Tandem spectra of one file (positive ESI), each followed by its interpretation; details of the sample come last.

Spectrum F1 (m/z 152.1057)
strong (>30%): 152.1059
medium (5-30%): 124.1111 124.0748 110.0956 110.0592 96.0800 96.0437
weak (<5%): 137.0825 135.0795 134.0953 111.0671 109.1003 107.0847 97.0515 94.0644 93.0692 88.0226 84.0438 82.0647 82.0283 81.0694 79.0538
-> The ion is C9H14NO+. Confidence 0.99. Retention time: 2.7 min.
Peak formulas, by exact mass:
- 152.1059 C9H14NO+ (precursor)
- 137.0825 C8H11NO+•
- 135.0795 C9H11O+ (loss of NH3)
- 134.0953 C9H12N+ (loss of H2O)
- 124.1111 C8H14N+ (loss of CO)
- 124.0748 C7H10NO+ (loss of C2H4)
- 110.0956 C7H12N+ (loss of C2H2O)
- 110.0592 C6H8NO+ (loss of C3H6)
- 109.1003 C8H13+ (loss of HNCO)
- 107.0847 C8H11+ (loss of CH3NO)
- 96.0800 C6H10N+ (loss of C3H4O)
- 96.0437 C5H6NO+ (loss of C4H8)
- 94.0644 C6H8N+ (loss of C3H6O)
- 93.0692 C7H9+ (loss of C2H5NO)
- 84.0438 C4H6NO+ (loss of C5H8)
- 82.0647 C5H8N+ (loss of C4H6O)
- 82.0283 C4H4NO+ (loss of C5H10)
- 81.0694 C6H9+ (loss of C3H5NO)
- 79.0538 C6H7+ (loss of C3H7NO)

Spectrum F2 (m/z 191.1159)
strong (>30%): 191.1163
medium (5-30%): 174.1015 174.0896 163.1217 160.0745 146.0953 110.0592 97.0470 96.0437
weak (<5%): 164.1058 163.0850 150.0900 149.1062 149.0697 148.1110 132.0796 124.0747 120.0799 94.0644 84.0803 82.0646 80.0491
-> The ion is C11H15N2O+. Confidence 0.98. Retention time: 2.7 min.
Peak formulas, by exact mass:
- 191.1163 C11H15N2O+ (precursor)
- 174.0896 C11H12NO+ (loss of NH3)
- 164.1058 C10H14NO+ (loss of HCN)
- 163.1217 C10H15N2+ (loss of CO)
- 163.0850 C9H11N2O+ (loss of C2H4)
- 160.0745 C10H10NO+ (loss of CH5N)
- 150.0900 C9H12NO+ (loss of C2H3N)
- 149.1062 C9H13N2+ (loss of C2H2O)
- 149.0697 C8H9N2O+ (loss of C3H6)
- 148.1110 C10H14N+ (loss of HNCO)
- 146.0953 C10H12N+ (loss of CH3NO)
- 132.0796 C9H10N+ (loss of C2H5NO)
- 124.0747 C7H10NO+ (loss of C4H5N)
- 120.0799 C8H10N+ (loss of C3H5NO)
- 110.0592 C6H8NO+ (loss of C5H7N)
- 96.0437 C5H6NO+ (loss of C6H9N)
- 94.0644 C6H8N+ (loss of C5H7NO)
- 84.0803 C5H10N+
- 82.0646 C5H8N+
- 80.0491 C5H6N+

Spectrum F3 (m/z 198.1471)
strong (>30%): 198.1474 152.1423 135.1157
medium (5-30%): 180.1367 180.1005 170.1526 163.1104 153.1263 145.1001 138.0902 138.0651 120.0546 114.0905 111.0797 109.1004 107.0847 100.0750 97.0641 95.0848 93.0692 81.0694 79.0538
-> The ion is C11H20NO2+. Confidence 0.99. Retention time: 2.8 min.
Peak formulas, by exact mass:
- 198.1474 C11H20NO2+ (precursor)
- 180.1367 C11H18NO+ (loss of H2O)
- 170.1526 C10H20NO+ (loss of CO)
- 163.1104 C11H15O+ (loss of H2O + NH3)
- 153.1263 C10H17O+ (loss of CH3NO)
- 152.1423 C10H18N+ (loss of CH2O2)
- 145.1001 C11H13+ (loss of 2 H2O + NH3)
- 138.0902 C8H12NO+ (loss of C3H8O)
- 135.1157 C10H15+ (loss of CH5NO2)
- 114.0905 C6H12NO+ (loss of C5H8O)
- 111.0797 C7H11O+ (loss of C4H9NO)
- 109.1004 C8H13+ (loss of C3H7NO2)
- 107.0847 C8H11+ (loss of C3H9NO2)
- 100.0750 C5H10NO+ (loss of C6H10O)
- 97.0641 C6H9O+
- 95.0848 C7H11+
- 93.0692 C7H9+
- 81.0694 C6H9+
- 79.0538 C6H7+

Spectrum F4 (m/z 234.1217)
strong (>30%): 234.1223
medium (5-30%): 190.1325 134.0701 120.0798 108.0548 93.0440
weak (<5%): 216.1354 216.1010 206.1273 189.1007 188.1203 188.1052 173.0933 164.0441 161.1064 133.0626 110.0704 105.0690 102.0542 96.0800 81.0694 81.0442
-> The ion is C12H16N3O2+. Confidence 0.98. Retention time: 2.8 min.
Peak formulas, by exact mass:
- 234.1223 C12H16N3O2+ (precursor)
- 206.1273 C11H16N3O+ (loss of CO)
- 190.1325 C11H16N3+ (loss of CO2)
- 189.1007 C11H13N2O+ (loss of CH3NO)
- 164.0441 C7H6N3O2+ (loss of C5H10)
- 161.1064 C10H13N2+ (loss of C2H3NO2)
- 134.0701 C7H8N3+
- 120.0798 C8H10N+
- 110.0704 C5H8N3+
- 108.0548 C5H6N3+
- 105.0690 C8H9+
- 102.0542 C4H8NO2+
- 96.0800 C6H10N+
- 93.0440 C5H5N2+
- 81.0694 C6H9+
- 81.0442 C4H5N2+

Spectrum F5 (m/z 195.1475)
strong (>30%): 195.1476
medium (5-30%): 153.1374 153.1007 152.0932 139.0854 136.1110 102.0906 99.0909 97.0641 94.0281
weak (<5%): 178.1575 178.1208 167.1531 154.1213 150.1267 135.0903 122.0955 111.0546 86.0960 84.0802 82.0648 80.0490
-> The ion is C11H19N2O+. Confidence 0.96. Retention time: 2.8 min.
Peak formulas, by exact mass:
- 195.1476 C11H19N2O+ (precursor)
- 178.1208 C11H16NO+ (loss of NH3)
- 167.1531 C10H19N2+ (loss of CO)
- 154.1213 C9H16NO+ (loss of C2H3N)
- 153.1374 C9H17N2+ (loss of C2H2O)
- 153.1007 C8H13N2O+ (loss of C3H6)
- 152.0932 C8H12N2O+•
- 150.1267 C10H16N+ (loss of CH3NO)
- 139.0854 C7H11N2O+ (loss of C4H8)
- 136.1110 C9H14N+ (loss of C2H5NO)
- 135.0903 C8H11N2+ (loss of C3H8O)
- 122.0955 C8H12N+ (loss of C3H7NO)
- 111.0546 C5H7N2O+ (loss of C6H12)
- 102.0906 C5H12NO+ (loss of C6H7N)
- 99.0909 C5H11N2+ (loss of C6H8O)
- 97.0641 C6H9O+ (loss of C5H10N2)
- 94.0281 C5H4NO+
- 86.0960 C5H12N+
- 84.0802 C5H10N+
- 82.0648 C5H8N+
- 80.0490 C5H6N+

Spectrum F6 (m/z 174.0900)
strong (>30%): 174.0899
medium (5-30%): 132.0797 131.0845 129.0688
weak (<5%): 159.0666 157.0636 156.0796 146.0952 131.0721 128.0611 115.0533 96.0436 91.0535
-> The ion is C11H12NO+. Confidence 1.00. Retention time: 2.8 min.
Peak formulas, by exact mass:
- 174.0899 C11H12NO+ (precursor)
- 159.0666 C10H9NO+•
- 157.0636 C11H9O+ (loss of NH3)
- 156.0796 C11H10N+ (loss of H2O)
- 146.0952 C10H12N+ (loss of CO)
- 132.0797 C9H10N+ (loss of C2H2O)
- 131.0845 C10H11+ (loss of HNCO)
- 129.0688 C10H9+ (loss of CH3NO)
- 115.0533 C9H7+ (loss of C2H5NO)
- 96.0436 C5H6NO+ (loss of C6H6)
- 91.0535 C7H7+ (loss of C4H5NO)

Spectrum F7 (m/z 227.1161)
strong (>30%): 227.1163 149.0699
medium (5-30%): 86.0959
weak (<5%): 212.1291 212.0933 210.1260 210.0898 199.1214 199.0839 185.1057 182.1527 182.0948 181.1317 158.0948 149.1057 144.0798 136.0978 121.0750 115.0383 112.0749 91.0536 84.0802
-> Ion formula probably C14H15N2O+. Confidence 0.86. Retention time: 2.8 min.
Peak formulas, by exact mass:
- 227.1163 C14H15N2O+ (precursor)
- 210.0898 C14H12NO+ (loss of NH3)
- 199.1214 C13H15N2+ (loss of CO)
- 185.1057 C12H13N2+ (loss of C2H2O)
- 182.0948 C13H12N+ (loss of CH3NO)
- 158.0948 C11H12N+ (loss of C3H3NO)
- 149.0699 C8H9N2O+ (loss of C6H6)
- 121.0750 C7H9N2+
- 91.0536 C7H7+

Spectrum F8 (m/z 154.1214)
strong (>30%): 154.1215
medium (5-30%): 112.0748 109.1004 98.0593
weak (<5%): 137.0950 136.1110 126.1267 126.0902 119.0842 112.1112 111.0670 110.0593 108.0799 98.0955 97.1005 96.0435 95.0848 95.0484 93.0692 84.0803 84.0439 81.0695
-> The ion is C9H16NO+. Confidence 1.00. Retention time: 2.8 min.
Peak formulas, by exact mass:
- 154.1215 C9H16NO+ (precursor)
- 137.0950 C9H13O+ (loss of NH3)
- 136.1110 C9H14N+ (loss of H2O)
- 126.1267 C8H16N+ (loss of CO)
- 126.0902 C7H12NO+ (loss of C2H4)
- 112.1112 C7H14N+ (loss of C2H2O)
- 112.0748 C6H10NO+ (loss of C3H6)
- 109.1004 C8H13+ (loss of CH3NO)
- 98.0955 C6H12N+ (loss of C3H4O)
- 98.0593 C5H8NO+ (loss of C4H8)
- 95.0848 C7H11+ (loss of C2H5NO)
- 95.0484 C6H7O+ (loss of C3H9N)
- 84.0803 C5H10N+ (loss of C4H6O)
- 84.0439 C4H6NO+ (loss of C5H10)
- 81.0695 C6H9+ (loss of C3H7NO)

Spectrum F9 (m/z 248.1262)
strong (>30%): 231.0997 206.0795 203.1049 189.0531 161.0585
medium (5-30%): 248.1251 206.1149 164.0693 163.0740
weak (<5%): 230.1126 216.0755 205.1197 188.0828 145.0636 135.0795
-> The ion is C14H18NO3+. Confidence 1.00. Retention time: 2.8 min.
Peak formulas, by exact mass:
- 248.1251 C14H18NO3+ (precursor)
- 231.0997 C14H15O3+ (loss of NH3)
- 206.0795 C11H12NO3+ (loss of C3H6)
- 203.1049 C13H15O2+ (loss of CH3NO)
- 189.0531 C11H9O3+ (loss of C3H9N)
- 164.0693 C9H10NO2+ (loss of C5H8O)
- 163.0740 C10H11O2+ (loss of C4H7NO)
- 161.0585 C10H9O2+ (loss of C4H9NO)

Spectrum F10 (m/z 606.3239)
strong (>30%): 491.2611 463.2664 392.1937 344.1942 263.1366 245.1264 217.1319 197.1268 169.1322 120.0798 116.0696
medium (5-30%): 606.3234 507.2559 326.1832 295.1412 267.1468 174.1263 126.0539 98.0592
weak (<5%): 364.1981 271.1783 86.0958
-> Ion C33H44N5O6+, likely [M+H]+ of C33H43N5O6; structure open. Class: Polypeptides. Confidence 1.00. Retention time: 2.9 min.
Peak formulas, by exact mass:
- 606.3234 C33H44N5O6+ (precursor)
- 507.2559 C28H35N4O5+ (loss of C5H9NO)
- 491.2611 C28H35N4O4+
- 463.2664 C27H35N4O3+
- 392.1937 C23H26N3O3+
- 364.1981 C22H26N3O2+
- 344.1942 C19H26N3O3+
- 326.1832 C19H24N3O2+
- 295.1412 C18H19N2O2+
- 271.1783 C17H23N2O+
- 267.1468 C17H19N2O+
- 263.1366 C14H19N2O3+
- 245.1264 C14H17N2O2+
- 217.1319 C13H17N2O+
- 197.1268 C10H17N2O2+
- 174.1263 C12H16N+
- 169.1322 C9H17N2O+
- 126.0539 C6H8NO2+
- 120.0798 C8H10N+
- 116.0696 C5H10NO2+
- 98.0592 C5H8NO+
- 86.0958 C5H12N+
Candidates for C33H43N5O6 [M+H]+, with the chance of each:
- CC(C)C(N)C(=O)N1CCCC1C(=O)NC(Cc1ccccc1)C(=O)NC(Cc1ccccc1)C(=O)N1CCCC1C(=O)O (in silico) (22%)
- other (78%)

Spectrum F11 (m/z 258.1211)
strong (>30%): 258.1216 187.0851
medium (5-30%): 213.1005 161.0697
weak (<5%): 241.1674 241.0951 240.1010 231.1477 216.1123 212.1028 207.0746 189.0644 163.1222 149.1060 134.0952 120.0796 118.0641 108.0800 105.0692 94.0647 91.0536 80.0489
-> Ion C14H16N3O2+, likely [M+H]+ of C14H15N3O2; structure open. Confidence 0.76. Retention time: 2.9 min.
Peak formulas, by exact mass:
- 258.1216 C14H16N3O2+ (precursor)
- 213.1005 C13H13N2O+ (loss of CH3NO)
- 187.0851 C11H11N2O+ (loss of C3H5NO)
- 161.0697 C9H9N2O+ (loss of C5H7NO)
- 108.0800 C7H10N+

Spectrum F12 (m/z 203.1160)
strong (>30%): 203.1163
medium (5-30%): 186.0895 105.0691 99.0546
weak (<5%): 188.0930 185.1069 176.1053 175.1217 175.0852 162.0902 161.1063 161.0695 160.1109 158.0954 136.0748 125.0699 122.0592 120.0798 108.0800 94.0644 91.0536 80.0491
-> The ion is C12H15N2O+. Confidence 0.99. Retention time: 2.9 min.
Peak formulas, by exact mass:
- 203.1163 C12H15N2O+ (precursor)
- 186.0895 C12H12NO+ (loss of NH3)
- 176.1053 C11H14NO+ (loss of HCN)
- 175.1217 C11H15N2+ (loss of CO)
- 175.0852 C10H11N2O+ (loss of C2H4)
- 162.0902 C10H12NO+ (loss of C2H3N)
- 161.1063 C10H13N2+ (loss of C2H2O)
- 161.0695 C9H9N2O+ (loss of C3H6)
- 160.1109 C11H14N+ (loss of HNCO)
- 158.0954 C11H12N+ (loss of CH3NO)
- 136.0748 C8H10NO+ (loss of C4H5N)
- 125.0699 C6H9N2O+ (loss of C6H6)
- 122.0592 C7H8NO+ (loss of C5H7N)
- 120.0798 C8H10N+ (loss of C4H5NO)
- 108.0800 C7H10N+ (loss of C5H5NO)
- 105.0691 C8H9+ (loss of C4H6N2O)
- 99.0546 C4H7N2O+
- 94.0644 C6H8N+
- 91.0536 C7H7+
- 80.0491 C5H6N+

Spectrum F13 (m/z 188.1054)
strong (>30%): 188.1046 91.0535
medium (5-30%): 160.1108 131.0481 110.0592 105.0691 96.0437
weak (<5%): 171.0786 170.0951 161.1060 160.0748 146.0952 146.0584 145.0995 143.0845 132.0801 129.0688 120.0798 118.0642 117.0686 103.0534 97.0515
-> The ion is C12H14NO+. Confidence 0.99. Retention time: 2.9 min.
Peak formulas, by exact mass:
- 188.1046 C12H14NO+ (precursor)
- 171.0786 C12H11O+ (loss of NH3)
- 170.0951 C12H12N+ (loss of H2O)
- 160.1108 C11H14N+ (loss of CO)
- 160.0748 C10H10NO+ (loss of C2H4)
- 146.0584 C9H8NO+ (loss of C3H6)
- 145.0995 C11H13+ (loss of HNCO)
- 143.0845 C11H11+ (loss of CH3NO)
- 132.0801 C9H10N+ (loss of C3H4O)
- 131.0481 C9H7O+ (loss of C3H7N)
- 129.0688 C10H9+ (loss of C2H5NO)
- 120.0798 C8H10N+ (loss of C4H4O)
- 118.0642 C8H8N+ (loss of C4H6O)
- 117.0686 C9H9+ (loss of C3H5NO)
- 110.0592 C6H8NO+ (loss of C6H6)
- 105.0691 C8H9+ (loss of C4H5NO)
- 103.0534 C8H7+ (loss of C4H7NO)
- 96.0437 C5H6NO+ (loss of C7H8)
- 91.0535 C7H7+ (loss of C5H7NO)

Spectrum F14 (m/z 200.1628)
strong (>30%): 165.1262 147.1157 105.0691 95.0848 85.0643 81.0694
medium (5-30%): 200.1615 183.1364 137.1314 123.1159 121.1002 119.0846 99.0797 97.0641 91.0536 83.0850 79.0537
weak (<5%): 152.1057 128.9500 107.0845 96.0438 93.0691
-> The ion is C11H22NO2+. Confidence 0.96. Retention time: 3.0 min.
Peak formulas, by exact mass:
- 200.1615 C11H22NO2+ (precursor)
- 183.1364 C11H19O2+ (loss of NH3)
- 165.1262 C11H17O+ (loss of H2O + NH3)
- 147.1157 C11H15+ (loss of 2 H2O + NH3)
- 137.1314 C10H17+ (loss of CH5NO2)
- 123.1159 C9H15+ (loss of C2H7NO2)
- 121.1002 C9H13+ (loss of C2H9NO2)
- 119.0846 C9H11+ (loss of C2H11NO2)
- 107.0845 C8H11+ (loss of C3H11NO2)
- 105.0691 C8H9+ (loss of C3H13NO2)
- 99.0797 C6H11O+
- 97.0641 C6H9O+
- 95.0848 C7H11+
- 91.0536 C7H7+
- 85.0643 C5H9O+
- 83.0850 C6H11+
- 81.0694 C6H9+
- 79.0537 C6H7+

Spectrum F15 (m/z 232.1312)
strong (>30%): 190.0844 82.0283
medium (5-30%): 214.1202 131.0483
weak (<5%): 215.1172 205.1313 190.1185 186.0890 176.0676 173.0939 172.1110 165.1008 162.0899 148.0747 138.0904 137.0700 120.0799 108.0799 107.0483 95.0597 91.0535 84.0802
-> The ion is C14H18NO2+. Confidence 0.99. Retention time: 3.0 min.
Peak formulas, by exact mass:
- 214.1202 C14H16NO+ (loss of H2O)
- 190.0844 C11H12NO2+ (loss of C3H6)
- 131.0483 C9H7O+
- 82.0283 C4H4NO+

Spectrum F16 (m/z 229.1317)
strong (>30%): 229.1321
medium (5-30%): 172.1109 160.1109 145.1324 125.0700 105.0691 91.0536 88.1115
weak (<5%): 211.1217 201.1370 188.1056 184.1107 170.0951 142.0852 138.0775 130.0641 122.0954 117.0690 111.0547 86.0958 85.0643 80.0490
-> The ion is C14H17N2O+. Confidence 0.99. Retention time: 3.0 min.
Peak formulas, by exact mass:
- 229.1321 C14H17N2O+ (precursor)
- 211.1217 C14H15N2+ (loss of H2O)
- 201.1370 C13H17N2+ (loss of CO)
- 188.1056 C12H14NO+ (loss of C2H3N)
- 184.1107 C13H14N+ (loss of CH3NO)
- 172.1109 C12H14N+ (loss of C2H3NO)
- 170.0951 C12H12N+ (loss of C2H5NO)
- 160.1109 C11H14N+ (loss of C3H3NO)
- 138.0775 C7H10N2O+•
- 130.0641 C9H8N+ (loss of C5H9NO)
- 125.0700 C6H9N2O+
- 122.0954 C8H12N+
- 117.0690 C9H9+
- 111.0547 C5H7N2O+
- 105.0691 C8H9+
- 91.0536 C7H7+
- 86.0958 C5H12N+
- 85.0643 C5H9O+
- 80.0490 C5H6N+

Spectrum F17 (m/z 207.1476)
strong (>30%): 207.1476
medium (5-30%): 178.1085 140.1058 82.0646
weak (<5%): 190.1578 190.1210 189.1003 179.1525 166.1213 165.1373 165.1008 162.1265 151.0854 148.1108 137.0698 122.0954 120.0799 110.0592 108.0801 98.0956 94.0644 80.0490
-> Ion C12H19N2O+, likely [M+H]+ of C12H18N2O; structure open. Confidence 0.82. Retention time: 3.0 min.
Peak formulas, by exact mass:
- 207.1476 C12H19N2O+ (precursor)
- 190.1210 C12H16NO+ (loss of NH3)
- 179.1525 C11H19N2+ (loss of CO)
- 178.1085 C10H14N2O+•
- 166.1213 C10H16NO+ (loss of C2H3N)
- 165.1373 C10H17N2+ (loss of C2H2O)
- 165.1008 C9H13N2O+ (loss of C3H6)
- 162.1265 C11H16N+ (loss of CH3NO)
- 151.0854 C8H11N2O+ (loss of C4H8)
- 148.1108 C10H14N+ (loss of C2H5NO)
- 140.1058 C8H14NO+ (loss of C4H5N)
- 137.0698 C7H9N2O+ (loss of C5H10)
- 122.0954 C8H12N+ (loss of C4H7NO)
- 120.0799 C8H10N+ (loss of C4H9NO)
- 110.0592 C6H8NO+ (loss of C6H11N)
- 108.0801 C7H10N+ (loss of C5H9NO)
- 98.0956 C6H12N+
- 94.0644 C6H8N+
- 82.0646 C5H8N+
- 80.0490 C5H6N+

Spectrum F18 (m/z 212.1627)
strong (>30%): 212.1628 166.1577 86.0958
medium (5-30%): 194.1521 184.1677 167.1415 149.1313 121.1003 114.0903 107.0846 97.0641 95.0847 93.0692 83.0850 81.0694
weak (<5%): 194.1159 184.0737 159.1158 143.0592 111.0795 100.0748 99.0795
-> The ion is C12H22NO2+. Confidence 1.00. Retention time: 3.1 min.
Peak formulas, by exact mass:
- 212.1628 C12H22NO2+ (precursor)
- 194.1521 C12H20NO+ (loss of H2O)
- 184.1677 C11H22NO+ (loss of CO)
- 167.1415 C11H19O+ (loss of CH3NO)
- 166.1577 C11H20N+ (loss of CH2O2)
- 159.1158 C12H15+ (loss of 2 H2O + NH3)
- 149.1313 C11H17+ (loss of CH5NO2)
- 121.1003 C9H13+ (loss of C3H9NO2)
- 114.0903 C6H12NO+ (loss of C6H10O)
- 107.0846 C8H11+
- 97.0641 C6H9O+
- 95.0847 C7H11+
- 93.0692 C7H9+
- 86.0958 C5H12N+
- 83.0850 C6H11+
- 81.0694 C6H9+

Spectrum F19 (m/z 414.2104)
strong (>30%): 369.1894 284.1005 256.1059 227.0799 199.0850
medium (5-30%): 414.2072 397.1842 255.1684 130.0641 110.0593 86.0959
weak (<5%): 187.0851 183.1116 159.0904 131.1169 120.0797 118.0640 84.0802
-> The ion is C21H28N5O4+. Confidence 0.99. Retention time: 3.1 min.
Peak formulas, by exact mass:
- 414.2072 C21H28N5O4+ (precursor)
- 397.1842 C21H25N4O4+ (loss of NH3)
- 369.1894 C20H25N4O3+ (loss of CH3NO)
- 284.1005 C15H14N3O3+
- 256.1059 C14H14N3O2+
- 255.1684 C13H23N2O3+
- 227.0799 C13H11N2O2+
- 199.0850 C12H11N2O+
- 130.0641 C9H8N+
- 110.0593 C6H8NO+
- 86.0959 C5H12N+

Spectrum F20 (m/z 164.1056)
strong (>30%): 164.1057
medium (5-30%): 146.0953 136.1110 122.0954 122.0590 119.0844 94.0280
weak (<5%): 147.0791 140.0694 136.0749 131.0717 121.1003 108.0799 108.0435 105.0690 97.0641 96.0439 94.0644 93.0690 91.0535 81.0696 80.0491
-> The ion is C10H14NO+. Confidence 0.99. Retention time: 3.2 min.
Peak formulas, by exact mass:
- 164.1057 C10H14NO+ (precursor)
- 147.0791 C10H11O+ (loss of NH3)
- 146.0953 C10H12N+ (loss of H2O)
- 136.1110 C9H14N+ (loss of CO)
- 136.0749 C8H10NO+ (loss of C2H4)
- 131.0717 C9H9N+•
- 122.0954 C8H12N+ (loss of C2H2O)
- 122.0590 C7H8NO+ (loss of C3H6)
- 121.1003 C9H13+ (loss of HNCO)
- 119.0844 C9H11+ (loss of CH3NO)
- 108.0799 C7H10N+ (loss of C3H4O)
- 108.0435 C6H6NO+ (loss of C4H8)
- 105.0690 C8H9+ (loss of C2H5NO)
- 97.0641 C6H9O+ (loss of C4H5N)
- 96.0439 C5H6NO+ (loss of C5H8)
- 94.0644 C6H8N+ (loss of C4H6O)
- 94.0280 C5H4NO+ (loss of C5H10)
- 93.0690 C7H9+ (loss of C3H5NO)
- 91.0535 C7H7+ (loss of C3H7NO)
- 81.0696 C6H9+ (loss of C4H5NO)
- 80.0491 C5H6N+ (loss of C5H8O)

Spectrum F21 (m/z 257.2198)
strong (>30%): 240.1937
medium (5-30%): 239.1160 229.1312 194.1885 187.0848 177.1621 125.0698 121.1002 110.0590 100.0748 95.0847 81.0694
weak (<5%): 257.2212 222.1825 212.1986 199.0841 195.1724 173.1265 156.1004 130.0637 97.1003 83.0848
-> Ion C14H29N2O2+, likely [M+H]+ of C14H28N2O2; structure open. Confidence 0.82. Retention time: 3.2 min.
Peak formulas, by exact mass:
- 257.2212 C14H29N2O2+ (precursor)
- 240.1937 C14H26NO2+ (loss of NH3)
- 194.1885 C13H24N+ (loss of CH5NO2)
- 177.1621 C13H21+ (loss of CH8N2O2)
- 173.1265 C8H17N2O2+ (loss of C6H12)
- 156.1004 C8H14NO2+
- 125.0698 C6H9N2O+
- 121.1002 C9H13+
- 110.0590 C6H8NO+
- 100.0748 C5H10NO+
- 95.0847 C7H11+
- 81.0694 C6H9+
Candidates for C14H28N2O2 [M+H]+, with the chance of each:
- tetradecanediamide, NC(=O)CCCCCCCCCCCCC(N)=O (20%)
- other (80%)

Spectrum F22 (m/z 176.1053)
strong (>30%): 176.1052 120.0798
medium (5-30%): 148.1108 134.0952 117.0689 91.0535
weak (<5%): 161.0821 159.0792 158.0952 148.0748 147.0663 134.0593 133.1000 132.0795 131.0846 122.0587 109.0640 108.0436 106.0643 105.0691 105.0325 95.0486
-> The ion is C11H14NO+. Confidence 1.00. Retention time: 3.2 min.
Peak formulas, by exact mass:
- 176.1052 C11H14NO+ (precursor)
- 159.0792 C11H11O+ (loss of NH3)
- 158.0952 C11H12N+ (loss of H2O)
- 148.1108 C10H14N+ (loss of CO)
- 148.0748 C9H10NO+ (loss of C2H4)
- 134.0952 C9H12N+ (loss of C2H2O)
- 134.0593 C8H8NO+ (loss of C3H6)
- 131.0846 C10H11+ (loss of CH3NO)
- 120.0798 C8H10N+ (loss of C3H4O)
- 117.0689 C9H9+ (loss of C2H5NO)
- 91.0535 C7H7+ (loss of C4H7NO)

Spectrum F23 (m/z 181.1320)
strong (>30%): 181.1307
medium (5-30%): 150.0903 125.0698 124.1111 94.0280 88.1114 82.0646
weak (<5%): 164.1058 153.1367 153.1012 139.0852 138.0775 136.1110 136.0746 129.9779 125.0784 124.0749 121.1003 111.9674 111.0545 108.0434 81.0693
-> The ion is C10H17N2O+. Confidence 0.97. Retention time: 3.3 min.
Peak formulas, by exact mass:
- 181.1307 C10H17N2O+ (precursor)
- 164.1058 C10H14NO+ (loss of NH3)
- 153.1367 C9H17N2+ (loss of CO)
- 153.1012 C8H13N2O+ (loss of C2H4)
- 150.0903 C9H12NO+ (loss of CH5N)
- 139.0852 C7H11N2O+ (loss of C3H6)
- 136.1110 C9H14N+ (loss of CH3NO)
- 136.0746 C8H10NO+ (loss of C2H7N)
- 125.0698 C6H9N2O+ (loss of C4H8)
- 124.1111 C8H14N+ (loss of C2H3NO)
- 124.0749 C7H10NO+ (loss of C3H7N)
- 121.1003 C9H13+ (loss of CH4N2O)
- 111.0545 C5H7N2O+ (loss of C5H10)
- 108.0434 C6H6NO+ (loss of C4H11N)
- 94.0280 C5H4NO+ (loss of C5H13N)
- 88.1114 C5H14N+ (loss of C5H3NO)
- 82.0646 C5H8N+ (loss of C5H9NO)
- 81.0693 C6H9+

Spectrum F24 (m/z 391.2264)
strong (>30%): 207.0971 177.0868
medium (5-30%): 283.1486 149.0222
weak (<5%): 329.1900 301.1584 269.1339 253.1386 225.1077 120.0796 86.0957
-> [M+H]+ of Hexa(methoxymethyl)melamine (C15H30N6O6); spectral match. COCN(COC)c1nc(N(COC)COC)nc(N(COC)COC)n1. Retention time: 3.3 min.
Peak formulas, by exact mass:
- 329.1900 C13H25N6O4+ (loss of C2H6O2)
- 301.1584 C11H21N6O4+ (loss of C4H10O2)
- 207.0971 C8H11N6O+
- 177.0868 C7H9N6+

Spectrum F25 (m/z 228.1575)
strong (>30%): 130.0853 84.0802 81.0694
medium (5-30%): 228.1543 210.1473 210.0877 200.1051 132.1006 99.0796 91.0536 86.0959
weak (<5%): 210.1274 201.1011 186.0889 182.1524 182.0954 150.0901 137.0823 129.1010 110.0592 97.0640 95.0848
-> Ion C12H22NO3+, likely [M+H]+ of C12H21NO3; structure open. Confidence 0.92. Retention time: 3.3 min.
Peak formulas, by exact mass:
- 210.1473 C12H20NO2+ (loss of H2O)
- 182.1524 C11H20NO+ (loss of CH2O2)
- 132.1006 C6H14NO2+ (loss of C6H8O)
- 130.0853 C6H12NO2+ (loss of C6H10O)
- 99.0796 C6H11O+
- 97.0640 C6H9O+
- 91.0536 C7H7+
- 86.0959 C5H12N+
- 84.0802 C5H10N+
- 81.0694 C6H9+

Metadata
Organism or sample type: Homo sapiens
MS platform: Q Exactive
Sample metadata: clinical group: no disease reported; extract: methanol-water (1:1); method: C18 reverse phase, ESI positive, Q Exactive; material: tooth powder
Title: phase2 1000 teeth
